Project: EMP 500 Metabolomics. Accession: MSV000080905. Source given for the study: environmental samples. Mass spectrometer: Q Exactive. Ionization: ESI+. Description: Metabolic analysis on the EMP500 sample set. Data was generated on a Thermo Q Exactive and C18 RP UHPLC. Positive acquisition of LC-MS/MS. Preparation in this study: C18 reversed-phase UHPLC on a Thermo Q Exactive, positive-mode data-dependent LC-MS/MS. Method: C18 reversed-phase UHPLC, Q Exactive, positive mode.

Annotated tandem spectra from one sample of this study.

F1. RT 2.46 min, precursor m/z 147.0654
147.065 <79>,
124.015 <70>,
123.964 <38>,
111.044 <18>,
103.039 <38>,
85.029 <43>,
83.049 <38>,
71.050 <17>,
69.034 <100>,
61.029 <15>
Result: Composition C6H11O4+; not identified further.
Chance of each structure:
Isosorbide, OC1COC2C(O)COC12 as [M+H]+ (0.21)
1,5-anhydro-glucitol, OCC1OCC(O)C(O)C1O as [M+H-H2O]+ (0.08)
Arabino-2-deoxyhexose, OCC1OC(O)CC(O)C1O as [M+H-H2O]+ (0.07)
2-[(1R)-1,2-dihydroxyethyl]oxolane-3,4-diol, OCC(O)C1OCC(O)C1O as [M+H-H2O]+ (0.05)
5-[(1R)-1,2-dihydroxyethyl]oxolane-2,4-diol, OCC(O)C1OC(O)CC1O as [M+H-H2O]+ (0.03)
other (0.56)
Peaks:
147.065 precursor
111.044 C6H7O2+ loss of 2 H2O
103.039 C4H7O3+ loss of C2H4O
85.029 C4H5O2+ loss of C2H6O2
83.049 C5H7O+ loss of CH2O2 + H2O
71.050 C4H7O+ loss of C2H4O3
69.034 C4H5O+ loss of C2H6O3
61.029 C2H5O2+ loss of C4H6O2

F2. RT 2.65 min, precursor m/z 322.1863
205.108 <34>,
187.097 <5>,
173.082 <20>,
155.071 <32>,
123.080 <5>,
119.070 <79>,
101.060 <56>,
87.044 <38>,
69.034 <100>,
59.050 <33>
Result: Composition C14H28NO7+; not identified further. Class: Carboxylic acids and derivatives.
Peaks:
205.108 C9H17O5+
187.097 C9H15O4+
173.082 C8H13O4+
155.071 C8H11O3+
123.080 C8H11O+
119.070 C5H11O3+
101.060 C5H9O2+
87.044 C4H7O2+
69.034 C4H5O+
59.050 C3H7O+

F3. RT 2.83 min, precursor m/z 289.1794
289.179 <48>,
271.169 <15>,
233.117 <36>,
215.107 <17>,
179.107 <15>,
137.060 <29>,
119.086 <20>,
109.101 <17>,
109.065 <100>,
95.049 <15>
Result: Composition C18H25O3+; not identified further.
Peaks:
289.179 precursor
271.169 C18H23O2+ loss of H2O
233.117 C14H17O3+ loss of C4H8
215.107 C14H15O2+ loss of C4H10O
179.107 C11H15O2+
137.060 C8H9O2+
119.086 C9H11+
109.101 C8H13+
109.065 C7H9O+
95.049 C6H7O+

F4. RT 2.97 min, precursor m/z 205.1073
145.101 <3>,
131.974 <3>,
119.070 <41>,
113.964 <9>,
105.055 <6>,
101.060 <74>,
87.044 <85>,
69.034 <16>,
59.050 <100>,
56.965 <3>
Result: Ion C9H17O5+, likely [M+H]+ of C9H16O5; structure open.
Chance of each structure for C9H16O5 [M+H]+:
[(2R)-4-methoxy-4-oxobutan-2-yl] (3R)-3-hydroxybutanoate, COC(=O)CC(C)OC(=O)CC(C)O (in silico) (0.11)
other (0.89)
Peaks:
119.070 C5H11O3+ loss of C4H6O2
105.055 C4H9O3+
101.060 C5H9O2+
87.044 C4H7O2+
69.034 C4H5O+
59.050 C3H7O+

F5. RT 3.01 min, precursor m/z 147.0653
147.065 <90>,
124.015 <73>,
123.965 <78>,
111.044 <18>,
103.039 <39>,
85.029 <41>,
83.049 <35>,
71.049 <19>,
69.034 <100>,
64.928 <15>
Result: Composition C6H11O4+; not identified further.
Chance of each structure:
Isosorbide, OC1COC2C(O)COC12 as [M+H]+ (0.21)
1,5-anhydro-glucitol, OCC1OCC(O)C(O)C1O as [M+H-H2O]+ (0.08)
Arabino-2-deoxyhexose, OCC1OC(O)CC(O)C1O as [M+H-H2O]+ (0.07)
2-[(1R)-1,2-dihydroxyethyl]oxolane-3,4-diol, OCC(O)C1OCC(O)C1O as [M+H-H2O]+ (0.05)
5-[(1R)-1,2-dihydroxyethyl]oxolane-2,4-diol, OCC(O)C1OC(O)CC1O as [M+H-H2O]+ (0.03)
other (0.56)
Peaks:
147.065 precursor
111.044 C6H7O2+ loss of 2 H2O
103.039 C4H7O3+ loss of C2H4O
85.029 C4H5O2+ loss of C2H6O2
83.049 C5H7O+ loss of CH2O2 + H2O
71.049 C4H7O+ loss of C2H4O3
69.034 C4H5O+ loss of C2H6O3

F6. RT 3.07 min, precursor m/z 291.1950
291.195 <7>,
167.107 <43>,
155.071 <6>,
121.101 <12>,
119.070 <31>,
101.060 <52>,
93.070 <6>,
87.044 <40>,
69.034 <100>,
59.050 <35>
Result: Composition C18H27O3+; not identified further.
Peaks:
291.195 precursor
167.107 C10H15O2+
155.071 C8H11O3+
121.101 C9H13+
119.070 C5H11O3+
101.060 C5H9O2+
93.070 C7H9+
87.044 C4H7O2+
69.034 C4H5O+
59.050 C3H7O+

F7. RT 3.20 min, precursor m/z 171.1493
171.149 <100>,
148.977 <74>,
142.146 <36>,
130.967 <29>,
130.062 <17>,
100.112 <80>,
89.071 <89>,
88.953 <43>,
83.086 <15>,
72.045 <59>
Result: Ion C9H19N2O+, likely [M+H]+ of C9H18N2O; structure open.
Chance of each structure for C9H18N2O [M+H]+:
3-Cyclohexyl-1,1-dimethylurea, CN(C)C(=O)NC1CCCCC1 (0.33)
1-Cyclohexyl-3-ethylurea, CCNC(=O)NC1CCCCC1 (0.04)
other (0.63)
Peaks:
171.149 precursor
100.112 C6H14N+ loss of C3H5NO
89.071 C3H9N2O+ loss of C6H10
83.086 C6H11+ loss of C3H8N2O
72.045 C3H6NO+ loss of C6H13N

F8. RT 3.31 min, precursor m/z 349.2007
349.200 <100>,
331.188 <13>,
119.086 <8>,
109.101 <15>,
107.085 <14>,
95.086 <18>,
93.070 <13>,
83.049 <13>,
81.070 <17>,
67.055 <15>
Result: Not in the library, but it fragments like 3-HYDROXY-4-(SUCCIN-2-YL)-CARYOLANE delta-LACTONE (CC12CCC3C(CC3(C)C)C3(C1)OC(=O)CC(C(=O)O)C3CC2) offset by +27.9949 = +CO. That gives C20H28O5 ([M+H]+). The scaffold is a hypothesis.
Peaks:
349.200 precursor
119.086 C9H11+
109.101 C8H13+
107.085 C8H11+
95.086 C7H11+
93.070 C7H9+
83.049 C5H7O+
81.070 C6H9+
67.055 C5H7+

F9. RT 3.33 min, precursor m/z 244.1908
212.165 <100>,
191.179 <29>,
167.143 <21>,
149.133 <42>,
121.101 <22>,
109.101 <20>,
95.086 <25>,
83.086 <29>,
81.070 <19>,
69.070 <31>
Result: Ion C13H26NO3+, likely [M+H]+ of C13H25NO3; structure open.
Peaks:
212.165 C12H22NO2+ loss of CH4O
167.143 C11H19O+ loss of C2H7NO2
149.133 C11H17+ loss of C2H9NO3
121.101 C9H13+
109.101 C8H13+
95.086 C7H11+
83.086 C6H11+
81.070 C6H9+
69.070 C5H9+

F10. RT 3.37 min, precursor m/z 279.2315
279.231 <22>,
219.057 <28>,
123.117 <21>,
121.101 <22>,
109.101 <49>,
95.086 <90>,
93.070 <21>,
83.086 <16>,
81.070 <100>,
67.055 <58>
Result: Composition C18H31O2+; not identified further. Class: Fatty Acyls. Possibly formed in the source.
Peaks:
279.231 precursor
123.117 C9H15+
121.101 C9H13+
109.101 C8H13+
95.086 C7H11+
93.070 C7H9+
83.086 C6H11+
81.070 C6H9+
67.055 C5H7+

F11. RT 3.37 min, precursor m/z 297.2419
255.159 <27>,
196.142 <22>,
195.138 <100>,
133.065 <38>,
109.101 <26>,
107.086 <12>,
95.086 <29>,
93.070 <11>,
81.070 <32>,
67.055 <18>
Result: Ion C18H33O3+, likely [M+H]+ of C18H32O3; structure open.
Peaks:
195.138 C12H19O2+
133.065 C9H9O+
109.101 C8H13+
107.086 C8H11+
95.086 C7H11+
93.070 C7H9+
81.070 C6H9+
67.055 C5H7+

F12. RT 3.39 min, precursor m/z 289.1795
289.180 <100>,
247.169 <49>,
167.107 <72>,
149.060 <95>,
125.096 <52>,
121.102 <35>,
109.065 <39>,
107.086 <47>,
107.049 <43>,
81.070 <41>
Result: Composition C18H25O3+; not identified further.
Peaks:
289.180 precursor
247.169 C16H23O2+ loss of C2H2O
167.107 C10H15O2+
149.060 C9H9O2+
125.096 C8H13O+
121.102 C9H13+
109.065 C7H9O+
107.086 C8H11+
107.049 C7H7O+
81.070 C6H9+

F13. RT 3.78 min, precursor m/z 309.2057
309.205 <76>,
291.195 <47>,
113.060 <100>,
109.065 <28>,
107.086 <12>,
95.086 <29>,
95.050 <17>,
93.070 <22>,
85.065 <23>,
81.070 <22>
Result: Composition C18H29O4+; not identified further.
Peaks:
309.205 precursor
291.195 C18H27O3+ loss of H2O
113.060 C6H9O2+
109.065 C7H9O+
107.086 C8H11+
95.086 C7H11+
95.050 C6H7O+
93.070 C7H9+
85.065 C5H9O+
81.070 C6H9+

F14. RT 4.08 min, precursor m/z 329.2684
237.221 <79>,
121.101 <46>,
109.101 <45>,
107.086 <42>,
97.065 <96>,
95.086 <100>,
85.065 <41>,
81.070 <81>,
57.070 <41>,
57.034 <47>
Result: Ion C19H37O4+, likely [M+H]+ of C19H36O4; structure open. Class: Glycerolipids.
Peaks:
237.221 C16H29O+ loss of C3H8O3
121.101 C9H13+
109.101 C8H13+
107.086 C8H11+
97.065 C6H9O+
95.086 C7H11+
85.065 C5H9O+
81.070 C6H9+
57.070 C4H9+
57.034 C3H5O+

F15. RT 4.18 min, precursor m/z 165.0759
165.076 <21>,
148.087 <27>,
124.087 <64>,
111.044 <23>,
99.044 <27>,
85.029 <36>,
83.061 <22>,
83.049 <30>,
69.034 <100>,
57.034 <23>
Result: Ion C6H13O5+, likely [M+H]+ of C6H12O5; structure open. Class: Organooxygen compounds.
Chance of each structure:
1,5-anhydro-glucitol, OCC1OCC(O)C(O)C1O as [M+H]+ (0.06)
2-[(1R)-1,2-dihydroxyethyl]oxolane-3,4-diol, OCC(O)C1OCC(O)C1O as [M+H]+ (0.05)
Mannitol, OCC(O)C(O)C(O)C(O)CO as [M+H-H2O]+ (0.04)
Arabino-2-deoxyhexose, OCC1OC(O)CC(O)C1O as [M+H]+ (0.04)
other (0.81)
Peaks:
165.076 precursor
111.044 C6H7O2+ loss of 3 H2O
99.044 C5H7O2+ loss of CH6O3
85.029 C4H5O2+ loss of C2H8O3
83.049 C5H7O+ loss of CH6O4
69.034 C4H5O+ loss of C2H8O4
57.034 C3H5O+

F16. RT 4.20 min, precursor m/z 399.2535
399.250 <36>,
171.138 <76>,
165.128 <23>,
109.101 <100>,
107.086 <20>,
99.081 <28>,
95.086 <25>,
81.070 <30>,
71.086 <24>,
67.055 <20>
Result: Composition C25H35O4+; not identified further. Class: Prenol lipids.
Peaks:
399.250 precursor
171.138 C10H19O2+
165.128 C11H17O+
109.101 C8H13+
107.086 C8H11+
99.081 C6H11O+
95.086 C7H11+
81.070 C6H9+
71.086 C5H11+
67.055 C5H7+

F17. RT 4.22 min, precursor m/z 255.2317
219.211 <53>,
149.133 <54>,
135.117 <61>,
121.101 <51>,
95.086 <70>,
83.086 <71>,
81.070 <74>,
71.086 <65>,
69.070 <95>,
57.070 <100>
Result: Composition C16H31O2+; not identified further. Class: Fatty Acyls.
Peaks:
219.211 C16H27+ loss of 2 H2O
135.117 C10H15+
121.101 C9H13+
95.086 C7H11+
83.086 C6H11+
81.070 C6H9+
71.086 C5H11+
69.070 C5H9+
57.070 C4H9+

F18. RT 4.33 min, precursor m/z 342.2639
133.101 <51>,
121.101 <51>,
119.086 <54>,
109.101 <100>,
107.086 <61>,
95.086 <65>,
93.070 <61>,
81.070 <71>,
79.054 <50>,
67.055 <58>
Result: Composition C19H36NO4+; not identified further.
Peaks:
133.101 C10H13+
121.101 C9H13+
119.086 C9H11+
109.101 C8H13+
107.086 C8H11+
95.086 C7H11+
93.070 C7H9+
81.070 C6H9+
79.054 C6H7+
67.055 C5H7+

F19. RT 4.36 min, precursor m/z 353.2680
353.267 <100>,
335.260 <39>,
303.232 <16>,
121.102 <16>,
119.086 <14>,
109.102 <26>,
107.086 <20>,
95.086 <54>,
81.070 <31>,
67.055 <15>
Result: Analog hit: Isomuronic acid | CC(=O)CCCCCCCCCCCCCC1OC(=O)C(C)=C1C(=O)O | [M+H]+ | delta -13.9793 | +H2 -O. Likely C21H36O4, observed as [M+H]+. Treat the relationship as a lead only.
Peaks:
353.267 precursor
335.260 C21H35O3+ loss of H2O
303.232 C20H31O2+ loss of CH6O2
121.102 C9H13+
119.086 C9H11+
109.102 C8H13+
107.086 C8H11+
95.086 C7H11+
81.070 C6H9+
67.055 C5H7+

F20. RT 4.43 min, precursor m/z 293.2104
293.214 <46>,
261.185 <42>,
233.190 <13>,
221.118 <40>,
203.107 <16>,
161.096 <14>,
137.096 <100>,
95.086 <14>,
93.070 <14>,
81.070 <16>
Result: Composition C18H29O3+; not identified further.
Peaks:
293.214 precursor
261.185 C17H25O2+ loss of CH4O
233.190 C16H25O+ loss of C2H4O2
221.118 C13H17O3+ loss of C5H12
161.096 C11H13O+
137.096 C9H13O+
95.086 C7H11+
93.070 C7H9+
81.070 C6H9+

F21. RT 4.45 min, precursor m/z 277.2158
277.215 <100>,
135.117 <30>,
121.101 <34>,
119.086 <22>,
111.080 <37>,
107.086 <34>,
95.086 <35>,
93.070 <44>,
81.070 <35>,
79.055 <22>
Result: Composition C18H29O2+; not identified further.
Peaks:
277.215 precursor
135.117 C10H15+
121.101 C9H13+
119.086 C9H11+
111.080 C7H11O+
107.086 C8H11+
95.086 C7H11+
93.070 C7H9+
81.070 C6H9+
79.055 C6H7+

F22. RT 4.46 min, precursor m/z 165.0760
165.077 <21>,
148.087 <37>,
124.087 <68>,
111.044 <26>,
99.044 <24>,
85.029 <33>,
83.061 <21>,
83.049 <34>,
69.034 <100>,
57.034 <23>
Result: Ion C6H13O5+, likely [M+H]+ of C6H12O5; structure open. Class: Organooxygen compounds.
Chance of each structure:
1,5-anhydro-glucitol, OCC1OCC(O)C(O)C1O as [M+H]+ (0.06)
2-[(1R)-1,2-dihydroxyethyl]oxolane-3,4-diol, OCC(O)C1OCC(O)C1O as [M+H]+ (0.05)
Mannitol, OCC(O)C(O)C(O)C(O)CO as [M+H-H2O]+ (0.04)
Arabino-2-deoxyhexose, OCC1OC(O)CC(O)C1O as [M+H]+ (0.04)
other (0.81)
Peaks:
165.077 precursor
111.044 C6H7O2+ loss of 3 H2O
99.044 C5H7O2+ loss of CH6O3
85.029 C4H5O2+ loss of C2H8O3
83.049 C5H7O+ loss of CH6O4
69.034 C4H5O+ loss of C2H8O4
57.034 C3H5O+

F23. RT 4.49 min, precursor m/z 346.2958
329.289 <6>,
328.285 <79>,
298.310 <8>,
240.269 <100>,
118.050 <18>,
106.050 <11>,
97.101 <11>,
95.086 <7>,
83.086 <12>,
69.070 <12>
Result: Ion C19H40NO4+, likely [M+H]+ of C19H39NO4; structure open.
Peaks:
328.285 C19H38NO3+ loss of H2O
240.269 C16H34N+
118.050 C4H8NO3+
106.050 C3H8NO3+
97.101 C7H13+
95.086 C7H11+
83.086 C6H11+
69.070 C5H9+

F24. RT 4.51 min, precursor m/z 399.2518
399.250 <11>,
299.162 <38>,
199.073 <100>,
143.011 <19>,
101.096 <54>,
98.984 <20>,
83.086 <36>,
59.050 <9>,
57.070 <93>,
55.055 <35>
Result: Tri(butoxyethyl)phosphate, CCCCOCCOP(=O)(OCCOCCCC)OCCOCCCC; C18H39O7P, [M+H]+. No standard was run. Class: Organic phosphoric acids and derivatives.
Chance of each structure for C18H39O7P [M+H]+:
Tri(butoxyethyl)phosphate, CCCCOCCOP(=O)(OCCOCCCC)OCCOCCCC (0.97)
other (0.03)
Peaks:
399.250 precursor
299.162 C12H28O6P+ (*OP(=O)(OCCOCCCC)OCCOCCCC)
199.073 C6H16O5P+
143.011 C2H8O5P+
101.096 C6H13O+ (*CCOCCCC)
98.984 H4O4P+
83.086 C6H11+
59.050 C3H7O+
57.070 C4H9+ (*CCCC)
55.055 C4H7+

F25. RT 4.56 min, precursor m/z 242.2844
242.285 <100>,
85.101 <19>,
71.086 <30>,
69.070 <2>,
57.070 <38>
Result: Composition C16H36N+; not identified further. Class: Organonitrogen compounds.
Peaks:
242.285 precursor
85.101 C6H13+
71.086 C5H11+
69.070 C5H9+
57.070 C4H9+

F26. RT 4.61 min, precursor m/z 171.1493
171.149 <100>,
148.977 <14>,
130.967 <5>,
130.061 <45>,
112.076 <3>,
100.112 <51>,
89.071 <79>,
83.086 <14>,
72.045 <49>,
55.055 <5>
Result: Ion C9H19N2O+, likely [M+H]+ of C9H18N2O; structure open.
Peaks:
171.149 precursor
112.076 C6H10NO+ loss of C3H9N
100.112 C6H14N+ loss of C3H5NO
89.071 C3H9N2O+ loss of C6H10
83.086 C6H11+ loss of C3H8N2O
72.045 C3H6NO+ loss of C6H13N
55.055 C4H7+

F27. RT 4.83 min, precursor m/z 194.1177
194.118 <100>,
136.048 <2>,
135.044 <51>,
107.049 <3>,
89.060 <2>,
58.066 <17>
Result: Ion C11H16NO2+, likely [M]+ of C11H16NO2; structure open.
Chance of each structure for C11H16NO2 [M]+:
(4-carboxyphenyl)methyl-trimethylazanium, C[N+](C)(C)Cc1ccc(C(=O)O)cc1 (0.57)
(3-carboxyphenyl)methyl-trimethylazanium, C[N+](C)(C)Cc1cccc(C(=O)O)c1 (0.06)
other (0.37)
Peaks:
194.118 precursor
135.044 C8H7O2+ loss of C3H9N
107.049 C7H7O+ loss of C4H9NO
58.066 C3H8N+

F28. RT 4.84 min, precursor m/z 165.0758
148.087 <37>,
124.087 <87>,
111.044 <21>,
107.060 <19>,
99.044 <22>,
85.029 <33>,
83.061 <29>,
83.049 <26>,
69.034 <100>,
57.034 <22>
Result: Ion C6H13O5+, likely [M+H]+ of C6H12O5; structure open. Class: Organooxygen compounds.
Chance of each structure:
1,5-anhydro-glucitol, OCC1OCC(O)C(O)C1O as [M+H]+ (0.06)
2-[(1R)-1,2-dihydroxyethyl]oxolane-3,4-diol, OCC(O)C1OCC(O)C1O as [M+H]+ (0.05)
Mannitol, OCC(O)C(O)C(O)C(O)CO as [M+H-H2O]+ (0.04)
Arabino-2-deoxyhexose, OCC1OC(O)CC(O)C1O as [M+H]+ (0.04)
other (0.81)
Peaks:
111.044 C6H7O2+ loss of 3 H2O
99.044 C5H7O2+ loss of CH6O3
85.029 C4H5O2+ loss of C2H8O3
83.049 C5H7O+ loss of CH6O4
69.034 C4H5O+ loss of C2H8O4
57.034 C3H5O+

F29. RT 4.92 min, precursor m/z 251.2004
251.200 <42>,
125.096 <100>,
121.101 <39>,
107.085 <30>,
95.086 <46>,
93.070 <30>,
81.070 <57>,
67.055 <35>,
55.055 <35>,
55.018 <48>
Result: Composition C16H27O2+; not identified further.
Peaks:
251.200 precursor
125.096 C8H13O+
121.101 C9H13+
107.085 C8H11+
95.086 C7H11+
93.070 C7H9+
81.070 C6H9+
67.055 C5H7+
55.055 C4H7+
55.018 C3H3O+

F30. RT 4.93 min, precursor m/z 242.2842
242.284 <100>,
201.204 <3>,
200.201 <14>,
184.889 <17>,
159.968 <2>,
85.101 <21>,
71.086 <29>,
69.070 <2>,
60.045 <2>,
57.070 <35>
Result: Composition C16H36N+; not identified further. Class: Organonitrogen compounds.
Peaks:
242.284 precursor
85.101 C6H13+
71.086 C5H11+
69.070 C5H9+
57.070 C4H9+
